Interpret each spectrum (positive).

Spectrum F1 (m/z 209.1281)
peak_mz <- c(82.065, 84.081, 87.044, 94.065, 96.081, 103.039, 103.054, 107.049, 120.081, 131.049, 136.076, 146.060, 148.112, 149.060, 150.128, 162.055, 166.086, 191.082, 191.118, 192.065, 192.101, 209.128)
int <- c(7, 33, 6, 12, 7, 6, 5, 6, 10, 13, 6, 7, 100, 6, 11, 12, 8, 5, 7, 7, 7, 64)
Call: Ion formula C11H17N2O2+; adduct and structure open. Confidence 1.00. Eluted at 0.6 min.
Fragment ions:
- m/z 209.128 precursor
- m/z 192.101 C11H14NO2+ (NH3 lost)
- m/z 191.118 C11H15N2O+ (H2O lost)
- m/z 166.086 C9H12NO2+ (C2H5N lost)
- m/z 150.128 C10H16N+ (CHNO2 lost)
- m/z 149.060 C9H9O2+ (C2H8N2 lost)
- m/z 148.112 C10H14N+ (CH3NO2 lost)
- m/z 146.060 C9H8NO+ (C2H9NO lost)
- m/z 136.076 C8H10NO+ (C3H7NO lost)
- m/z 131.049 C9H7O+ (C2H10N2O lost)
- m/z 120.081 C8H10N+ (C3H7NO2 lost)
- m/z 107.049 C7H7O+
- m/z 103.054 C8H7+
- m/z 96.081 C6H10N+
- m/z 94.065 C6H8N+
- m/z 87.044 C4H7O2+
- m/z 84.081 C5H10N+
- m/z 82.065 C5H8N+

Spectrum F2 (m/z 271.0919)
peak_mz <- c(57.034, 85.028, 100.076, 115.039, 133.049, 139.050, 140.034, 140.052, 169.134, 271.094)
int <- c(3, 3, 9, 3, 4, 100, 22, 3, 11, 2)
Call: C11H15N2O6+; most likely C11H14N2O6 as [M+H]+. No structure assigned. Confidence 0.85. Eluted at 0.4 min.
Candidates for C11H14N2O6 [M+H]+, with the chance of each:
- 1 Beta-ribofuranosylpyridin-4-one 3-carboxamide, NC(=O)c1cn(C2OC(CO)C(O)C2O)ccc1=O 14%
- NC(=O)c1cccn(C2OC(CO)C(O)C2O)c1=O 6%
- other 80%
Fragment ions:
- m/z 271.094 precursor
- m/z 140.034 C6H6NO3+
- m/z 139.050 C6H7N2O2+
- m/z 133.049 C5H9O4+
- m/z 100.076 C5H10NO+

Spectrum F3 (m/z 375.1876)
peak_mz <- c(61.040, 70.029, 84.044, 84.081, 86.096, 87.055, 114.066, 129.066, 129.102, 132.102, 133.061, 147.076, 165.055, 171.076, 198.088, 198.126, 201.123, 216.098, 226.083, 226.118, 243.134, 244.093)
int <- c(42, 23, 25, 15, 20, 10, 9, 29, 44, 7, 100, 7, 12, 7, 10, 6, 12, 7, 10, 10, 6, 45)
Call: C15H27N4O7+; most likely C15H26N4O7 as [M+H]+. No structure assigned. Confidence 0.93. Eluted at 0.6 min.
Fragment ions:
- m/z 244.093 C9H14N3O5+
- m/z 243.134 C11H19N2O4+
- m/z 226.118 C10H16N3O3+
- m/z 226.083 C9H12N3O4+
- m/z 216.098 C8H14N3O4+
- m/z 201.123 C9H17N2O3+
- m/z 198.088 C8H12N3O3+
- m/z 171.076 C7H11N2O3+
- m/z 165.055 C9H9O3+
- m/z 147.076 C5H11N2O3+
- m/z 133.061 C4H9N2O3+
- m/z 132.102 C6H14NO2+
- m/z 129.102 C6H13N2O+
- m/z 129.066 C5H9N2O2+
- m/z 114.066 C4H8N3O+
- m/z 87.055 C3H7N2O+
- m/z 86.096 C5H12N+
- m/z 84.081 C5H10N+
- m/z 84.044 C4H6NO+
- m/z 70.029 C3H4NO+

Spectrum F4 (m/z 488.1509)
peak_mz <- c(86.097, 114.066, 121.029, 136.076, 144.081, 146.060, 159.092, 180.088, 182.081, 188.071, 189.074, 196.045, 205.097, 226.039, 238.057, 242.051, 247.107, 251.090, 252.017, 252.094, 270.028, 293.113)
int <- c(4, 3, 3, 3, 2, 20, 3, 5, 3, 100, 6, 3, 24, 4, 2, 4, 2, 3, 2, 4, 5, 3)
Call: No annotation. Eluted at 0.9 min.

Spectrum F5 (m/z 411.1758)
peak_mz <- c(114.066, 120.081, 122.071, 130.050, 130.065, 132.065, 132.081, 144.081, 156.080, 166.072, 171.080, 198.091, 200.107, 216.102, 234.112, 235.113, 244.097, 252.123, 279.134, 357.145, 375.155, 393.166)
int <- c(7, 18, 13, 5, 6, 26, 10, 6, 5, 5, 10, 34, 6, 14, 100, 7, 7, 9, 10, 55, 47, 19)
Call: C19H27N2O8+; most likely C19H26N2O8 as [M+H]+. No structure assigned. Class: Carboxylic acids and derivatives. Confidence 0.96. Eluted at 0.5 min.
Fragment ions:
- m/z 393.166 C19H25N2O7+ (H2O lost)
- m/z 375.155 C19H23N2O6+ (2 H2O lost)
- m/z 357.145 C19H21N2O5+ (3 H2O lost)
- m/z 279.134 C14H19N2O4+
- m/z 252.123 C13H18NO4+
- m/z 244.097 C14H14NO3+
- m/z 234.112 C13H16NO3+
- m/z 216.102 C13H14NO2+
- m/z 200.107 C13H14NO+
- m/z 198.091 C13H12NO+
- m/z 171.080 C12H11O+
- m/z 156.080 C11H10N+
- m/z 144.081 C10H10N+
- m/z 132.081 C9H10N+
- m/z 132.065 C5H10NO3+
- m/z 130.065 C9H8N+
- m/z 130.050 C5H8NO3+
- m/z 120.081 C8H10N+

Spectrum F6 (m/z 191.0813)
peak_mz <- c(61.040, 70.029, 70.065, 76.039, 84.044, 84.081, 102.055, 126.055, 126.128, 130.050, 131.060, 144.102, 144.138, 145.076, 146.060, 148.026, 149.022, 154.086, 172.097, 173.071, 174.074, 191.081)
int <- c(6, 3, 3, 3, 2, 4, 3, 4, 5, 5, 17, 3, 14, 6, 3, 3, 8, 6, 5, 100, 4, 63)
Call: C10H11N2O2+; most likely C10H10N2O2 as [M+H]+. No structure assigned. Confidence 0.97. Eluted at 0.5 min.
Candidates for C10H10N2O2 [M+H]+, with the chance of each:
- Procodazole, O=C(O)CCc1nc2ccccc2[nH]1 26%
- other 74%
Fragment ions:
- m/z 191.081 precursor
- m/z 173.071 C10H9N2O+ (H2O lost)
- m/z 145.076 C9H9N2+ (CH2O2 lost)
- m/z 131.060 C8H7N2+ (C2H4O2 lost)
- m/z 126.055 C6H8NO2+ (C4H3N lost)

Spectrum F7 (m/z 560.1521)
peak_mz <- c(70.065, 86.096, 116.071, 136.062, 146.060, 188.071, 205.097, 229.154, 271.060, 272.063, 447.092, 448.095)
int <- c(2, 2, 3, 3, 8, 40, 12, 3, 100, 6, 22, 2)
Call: Unassigned. Eluted at 0.9 min.

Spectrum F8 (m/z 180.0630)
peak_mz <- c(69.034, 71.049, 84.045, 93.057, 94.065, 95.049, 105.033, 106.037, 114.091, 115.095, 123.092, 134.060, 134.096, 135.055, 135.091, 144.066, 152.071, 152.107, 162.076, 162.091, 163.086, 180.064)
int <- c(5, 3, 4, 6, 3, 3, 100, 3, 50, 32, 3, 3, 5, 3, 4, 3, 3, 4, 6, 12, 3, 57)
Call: Ion formula C7H11NNaO3+; adduct and structure open. Another ion of the same compound would help confirm this. Confidence 0.98. Eluted at 0.5 min.
Fragment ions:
- m/z 180.064 precursor
- m/z 105.033 C7H5O+ (H6NNaO2 lost)
- m/z 69.034 C4H5O+

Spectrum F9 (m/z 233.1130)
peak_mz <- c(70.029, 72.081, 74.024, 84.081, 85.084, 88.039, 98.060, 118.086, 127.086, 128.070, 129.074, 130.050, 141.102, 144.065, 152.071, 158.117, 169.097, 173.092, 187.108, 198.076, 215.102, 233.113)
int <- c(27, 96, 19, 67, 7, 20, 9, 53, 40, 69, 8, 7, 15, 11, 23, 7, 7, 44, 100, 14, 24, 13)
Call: C9H17N2O5+; most likely C9H16N2O5 as [M+H]+. No structure assigned. Confidence 1.00. Eluted at 0.4 min.
Fragment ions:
- m/z 233.113 precursor
- m/z 215.102 C9H15N2O4+ (H2O lost)
- m/z 198.076 C9H12NO4+ (H2O + NH3 lost)
- m/z 187.108 C8H15N2O3+ (CH2O2 lost)
- m/z 173.092 C7H13N2O3+ (C2H4O2 lost)
- m/z 169.097 C8H13N2O2+ (CH2O2 + H2O lost)
- m/z 158.117 C8H16NO2+ (CHNO3 lost)
- m/z 152.071 C8H10NO2+ (CH7NO3 lost)
- m/z 144.065 C6H10NO3+ (C3H7NO2 lost)
- m/z 141.102 C7H13N2O+ (C2H4O4 lost)
- m/z 130.050 C5H8NO3+
- m/z 128.070 C6H10NO2+
- m/z 127.086 C6H11N2O+
- m/z 118.086 C5H12NO2+
- m/z 98.060 C5H8NO+
- m/z 88.039 C3H6NO2+
- m/z 84.081 C5H10N+
- m/z 74.024 C2H4NO2+
- m/z 72.081 C4H10N+
- m/z 70.029 C3H4NO+

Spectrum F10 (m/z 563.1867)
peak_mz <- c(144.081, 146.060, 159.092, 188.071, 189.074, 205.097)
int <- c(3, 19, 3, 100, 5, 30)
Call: Not annotated. Eluted at 0.9 min.

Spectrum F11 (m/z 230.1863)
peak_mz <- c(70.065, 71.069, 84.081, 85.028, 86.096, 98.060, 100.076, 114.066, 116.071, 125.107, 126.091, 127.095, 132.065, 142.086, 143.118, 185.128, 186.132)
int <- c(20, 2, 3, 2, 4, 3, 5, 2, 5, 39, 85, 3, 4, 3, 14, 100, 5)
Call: Ion formula C11H24N3O2+; adduct and structure open. Class: Carboxylic acids and derivatives. Confidence 0.98. Eluted at 0.6 min.
Fragment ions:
- m/z 185.128 C9H17N2O2+ (C2H7N lost)
- m/z 143.118 C7H15N2O+ (C4H9NO lost)
- m/z 126.091 C7H12NO+
- m/z 125.107 C7H13N2+
- m/z 116.071 C5H10NO2+
- m/z 100.076 C5H10NO+
- m/z 86.096 C5H12N+
- m/z 70.065 C4H8N+

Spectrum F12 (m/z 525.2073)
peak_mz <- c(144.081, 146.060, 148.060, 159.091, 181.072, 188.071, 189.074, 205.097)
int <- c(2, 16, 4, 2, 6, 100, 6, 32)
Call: No confident match or formula. Eluted at 0.9 min.

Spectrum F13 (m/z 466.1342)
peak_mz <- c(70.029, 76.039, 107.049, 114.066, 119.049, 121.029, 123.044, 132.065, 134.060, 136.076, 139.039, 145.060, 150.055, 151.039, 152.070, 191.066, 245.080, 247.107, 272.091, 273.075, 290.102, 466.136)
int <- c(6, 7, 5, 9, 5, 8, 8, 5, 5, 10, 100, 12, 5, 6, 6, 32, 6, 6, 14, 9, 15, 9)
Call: C21H24NO11+; most likely C21H23NO11 as [M+H]+. No structure assigned. Confidence 0.93. Eluted at 0.7 min.
Fragment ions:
- m/z 466.136 precursor
- m/z 290.102 C15H16NO5+
- m/z 273.075 C15H13O5+
- m/z 272.091 C15H14NO4+
- m/z 245.080 C14H13O4+
- m/z 152.070 C8H10NO2+
- m/z 151.039 C8H7O3+
- m/z 150.055 C8H8NO2+
- m/z 139.039 C7H7O3+
- m/z 136.076 C8H10NO+
- m/z 134.060 C8H8NO+
- m/z 132.065 C5H10NO3+
- m/z 123.044 C7H7O2+
- m/z 121.029 C7H5O2+
- m/z 119.049 C8H7O+
- m/z 107.049 C7H7O+
- m/z 76.039 C2H6NO2+
- m/z 70.029 C3H4NO+

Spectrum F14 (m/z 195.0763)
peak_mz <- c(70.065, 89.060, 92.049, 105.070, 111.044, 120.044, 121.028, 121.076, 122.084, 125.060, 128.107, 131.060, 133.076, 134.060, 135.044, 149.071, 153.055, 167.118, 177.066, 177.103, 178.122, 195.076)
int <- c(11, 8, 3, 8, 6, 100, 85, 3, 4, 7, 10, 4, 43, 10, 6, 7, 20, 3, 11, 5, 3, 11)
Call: Ion formula C9H11N2O3+; adduct and structure open. Confidence 1.00. Eluted at 1.0 min.
Fragment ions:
- m/z 195.076 precursor
- m/z 177.066 C9H9N2O2+ (H2O lost)
- m/z 153.055 C8H9O3+ (CH2N2 lost)
- m/z 149.071 C8H9N2O+ (CH2O2 lost)
- m/z 135.044 C8H7O2+ (CH4N2O lost)
- m/z 134.060 C8H8NO+ (CH3NO2 lost)
- m/z 133.076 C8H9N2+ (CH2O3 lost)
- m/z 131.060 C8H7N2+ (CH2O2 + H2O lost)
- m/z 125.060 C7H9O2+ (C2H2N2O lost)
- m/z 121.028 C7H5O2+ (C2H6N2O lost)
- m/z 120.044 C7H6NO+ (C2H5NO2 lost)
- m/z 111.044 C6H7O2+ (C3H4N2O lost)
- m/z 105.070 C8H9+ (CH2N2O3 lost)
- m/z 70.065 C4H8N+

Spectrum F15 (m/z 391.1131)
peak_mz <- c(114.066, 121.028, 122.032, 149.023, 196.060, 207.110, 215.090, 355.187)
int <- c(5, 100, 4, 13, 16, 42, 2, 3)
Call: Ion formula C18H19N2O8+; adduct and structure open. Confidence 0.98. Eluted at 0.7 min.
Candidates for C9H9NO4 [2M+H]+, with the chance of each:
- m-Hydroxyhippuric acid, O=C(O)CNC(=O)c1cccc(O)c1 30%
- Salicyluric acid, O=C(O)CNC(=O)c1ccccc1O 18%
- 4-Hydroxyhippuric acid, O=C(O)CNC(=O)c1ccc(O)cc1 18%
- other 34%
Fragment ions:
- m/z 196.060 C9H10NO4+
- m/z 149.023 C8H5O3+
- m/z 121.028 C7H5O2+

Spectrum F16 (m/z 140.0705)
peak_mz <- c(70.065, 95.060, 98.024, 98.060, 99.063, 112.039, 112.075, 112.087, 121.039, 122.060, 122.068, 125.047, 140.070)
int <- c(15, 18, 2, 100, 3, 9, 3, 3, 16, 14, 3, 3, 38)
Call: Ion formula C7H10NO2+; adduct and structure open. Possibly formed in the source. Confidence 0.96. Eluted at 0.5 min.
Fragment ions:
- m/z 140.070 precursor
- m/z 122.060 C7H8NO+ (H2O lost)
- m/z 112.039 C5H6NO2+ (C2H4 lost)
- m/z 98.060 C5H8NO+ (C2H2O lost)
- m/z 70.065 C4H8N+ (C3H2O2 lost)

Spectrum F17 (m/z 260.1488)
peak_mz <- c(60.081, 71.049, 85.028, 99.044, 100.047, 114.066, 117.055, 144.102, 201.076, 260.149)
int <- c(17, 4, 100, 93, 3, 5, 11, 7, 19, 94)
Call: Lipid: CAR 5:1;O (C12H21NO5, [M+H]+). Eluted at 0.4 min.
Fragment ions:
- m/z 260.149 precursor
- m/z 201.076 C9H13O5+ (C3H9N lost)
- m/z 144.102 C7H14NO2+
- m/z 117.055 C5H9O3+
- m/z 99.044 C5H7O2+
- m/z 85.028 C4H5O2+
- m/z 71.049 C4H7O+
- m/z 60.081 C3H10N+

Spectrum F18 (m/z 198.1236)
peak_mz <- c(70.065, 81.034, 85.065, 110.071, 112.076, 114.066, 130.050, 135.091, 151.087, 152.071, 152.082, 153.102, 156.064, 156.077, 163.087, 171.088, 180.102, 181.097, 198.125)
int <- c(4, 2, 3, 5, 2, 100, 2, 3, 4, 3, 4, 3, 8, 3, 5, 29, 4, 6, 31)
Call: C9H16N3O2+; most likely C9H15N3O2 as [M+H]+. No structure assigned. Confidence 0.83. Eluted at 0.4 min.
Fragment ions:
- m/z 198.125 precursor
- m/z 181.097 C9H13N2O2+ (NH3 lost)
- m/z 163.087 C9H11N2O+ (H2O + NH3 lost)
- m/z 114.066 C4H8N3O+ (C5H8O lost)
- m/z 110.071 C5H8N3+ (C4H8O2 lost)

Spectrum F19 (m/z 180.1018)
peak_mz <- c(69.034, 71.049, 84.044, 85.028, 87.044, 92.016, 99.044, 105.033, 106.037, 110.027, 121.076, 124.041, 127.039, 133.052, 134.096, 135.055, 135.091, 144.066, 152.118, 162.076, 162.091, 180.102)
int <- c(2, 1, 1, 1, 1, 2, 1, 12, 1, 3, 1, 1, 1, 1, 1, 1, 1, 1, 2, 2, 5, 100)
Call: Ion formula C10H14NO2+; adduct and structure open. Possibly formed in the source. Confidence 0.99. Eluted at 0.4 min.
Fragment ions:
- m/z 180.102 precursor
- m/z 162.091 C10H12NO+ (H2O lost)
- m/z 134.096 C9H12N+ (CH2O2 lost)
- m/z 105.033 C7H5O+ (C3H9NO lost)
- m/z 99.044 C5H7O2+ (C5H7N lost)
- m/z 87.044 C4H7O2+ (C6H7N lost)
- m/z 85.028 C4H5O2+ (C6H9N lost)
- m/z 84.044 C4H6NO+ (C6H8O lost)
- m/z 71.049 C4H7O+
- m/z 69.034 C4H5O+

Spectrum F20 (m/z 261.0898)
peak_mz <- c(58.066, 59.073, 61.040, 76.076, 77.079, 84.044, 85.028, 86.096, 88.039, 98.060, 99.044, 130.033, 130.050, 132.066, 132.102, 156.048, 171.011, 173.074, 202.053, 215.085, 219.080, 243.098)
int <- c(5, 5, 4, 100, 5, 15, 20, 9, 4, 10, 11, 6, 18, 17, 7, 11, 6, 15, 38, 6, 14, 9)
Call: C10H17N2O4S+; most likely C10H16N2O4S as [M+H]+. No structure assigned. Class: Carboxylic acids and derivatives. Confidence 0.94. Eluted at 0.6 min.
Fragment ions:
- m/z 219.080 C8H15N2O3S+ (C2H2O lost)
- m/z 215.085 C9H15N2O2S+ (CH2O2 lost)
- m/z 202.053 C8H12NO3S+ (C2H5NO lost)
- m/z 173.074 C7H13N2OS+ (C3H4O3 lost)
- m/z 171.011 C7H7O3S+ (C3H10N2O lost)
- m/z 156.048 C7H10NOS+
- m/z 132.102 C6H14NO2+
- m/z 132.066 C5H10NO3+
- m/z 130.050 C5H8NO3+
- m/z 130.033 C5H8NOS+
- m/z 99.044 C5H7O2+
- m/z 98.060 C5H8NO+
- m/z 86.096 C5H12N+
- m/z 85.028 C4H5O2+
- m/z 84.044 C4H6NO+
- m/z 76.076 C3H10NO+
- m/z 58.066 C3H8N+

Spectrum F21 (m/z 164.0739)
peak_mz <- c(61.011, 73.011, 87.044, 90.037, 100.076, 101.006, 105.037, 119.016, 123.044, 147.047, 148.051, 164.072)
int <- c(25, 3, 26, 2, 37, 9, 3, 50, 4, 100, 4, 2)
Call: Ion formula C6H14NO2S+; adduct and structure open. Confidence 1.00. Eluted at 0.4 min.
Fragment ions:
- m/z 147.047 C6H11O2S+ (NH3 lost)
- m/z 119.016 C4H7O2S+ (C2H7N lost)
- m/z 101.006 C4H5OS+ (C2H9NO lost)
- m/z 100.076 C5H10NO+ (CH4OS lost)
- m/z 87.044 C4H7O2+ (C2H7NS lost)
- m/z 61.011 C2H5S+

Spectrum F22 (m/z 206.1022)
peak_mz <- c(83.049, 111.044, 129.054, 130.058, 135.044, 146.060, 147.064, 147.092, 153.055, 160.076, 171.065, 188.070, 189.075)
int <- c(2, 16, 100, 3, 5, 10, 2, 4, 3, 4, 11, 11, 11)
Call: C8H16NO5+; most likely C8H12O5 as [M+NH4]+. No structure assigned. Confidence 0.99. Eluted at 0.8 min.
Candidates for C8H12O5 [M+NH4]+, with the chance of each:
- 2-[(2S,5R)-5-(carboxymethyl)oxolan-2-yl]acetic acid, O=C(O)CC1CCC(CC(=O)O)O1 28%
- other 72%
Fragment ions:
- m/z 189.075 C8H13O5+ (NH3 lost)
- m/z 171.065 C8H11O4+ (H2O + NH3 lost)
- m/z 135.044 C8H7O2+ (H9NO3 lost)
- m/z 129.054 C6H9O3+ (C2H7NO2 lost)
- m/z 111.044 C6H7O2+ (C2H9NO3 lost)

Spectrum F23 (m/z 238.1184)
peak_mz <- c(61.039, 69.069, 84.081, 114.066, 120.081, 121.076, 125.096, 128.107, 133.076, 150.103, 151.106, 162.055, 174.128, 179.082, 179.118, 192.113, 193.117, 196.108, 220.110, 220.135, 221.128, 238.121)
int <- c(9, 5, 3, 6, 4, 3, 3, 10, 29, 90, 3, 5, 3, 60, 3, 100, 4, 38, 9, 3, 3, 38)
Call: C11H16N3O3+; most likely C11H15N3O3 as [M+H]+. No structure assigned. Confidence 0.76. Eluted at 1.1 min.
Fragment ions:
- m/z 238.121 precursor
- m/z 196.108 C9H14N3O2+ (C2H2O lost)
- m/z 192.113 C10H14N3O+ (CH2O2 lost)
- m/z 179.082 C9H11N2O2+ (C2H5NO lost)
- m/z 162.055 C9H8NO2+ (C2H8N2O lost)
- m/z 150.103 C8H12N3+ (C3H4O3 lost)
- m/z 133.076 C8H9N2+
- m/z 128.107 C7H14NO+
- m/z 114.066 C4H8N3O+
- m/z 69.069 C5H9+

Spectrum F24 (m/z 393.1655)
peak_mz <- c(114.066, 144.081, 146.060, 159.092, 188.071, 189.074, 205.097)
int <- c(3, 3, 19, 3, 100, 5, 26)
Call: Not annotated. Eluted at 0.9 min.

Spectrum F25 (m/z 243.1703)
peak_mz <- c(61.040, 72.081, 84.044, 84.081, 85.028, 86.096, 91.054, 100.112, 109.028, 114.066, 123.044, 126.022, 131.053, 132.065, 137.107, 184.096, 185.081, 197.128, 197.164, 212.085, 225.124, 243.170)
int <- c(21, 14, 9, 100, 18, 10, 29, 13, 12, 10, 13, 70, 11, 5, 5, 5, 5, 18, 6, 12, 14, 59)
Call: C12H23N2O3+; most likely C12H22N2O3 as [M+H]+. No structure assigned. Class: Carboxylic acids and derivatives. Confidence 0.92. Eluted at 1.0 min.
Fragment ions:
- m/z 243.170 precursor
- m/z 197.164 C11H21N2O+ (CH2O2 lost)
- m/z 197.128 C10H17N2O2+ (C2H6O lost)
- m/z 184.096 C9H14NO3+ (C3H9N lost)
- m/z 137.107 C8H13N2+
- m/z 132.065 C5H10NO3+
- m/z 123.044 C7H7O2+
- m/z 109.028 C6H5O2+
- m/z 100.112 C6H14N+
- m/z 91.054 C7H7+
- m/z 86.096 C5H12N+
- m/z 85.028 C4H5O2+
- m/z 84.081 C5H10N+
- m/z 84.044 C4H6NO+
- m/z 72.081 C4H10N+

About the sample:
Source: Homo sapiens
Instrument: Q Exactive
Study design: Urine metabolomics of children and adolescents comparing healthy participants with those with type 1 diabetes. Untargeted LC-MS/MS profiling of urine samples, with solvent blanks, washes and standard mixes as controls.
Preparation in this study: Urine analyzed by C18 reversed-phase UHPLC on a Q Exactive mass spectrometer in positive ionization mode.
Material: urine
Clinical group: healthy
Method: C18 RP-UHPLC positive mode, Q Exactive
Study: SEED Grants - - Urine
Accession: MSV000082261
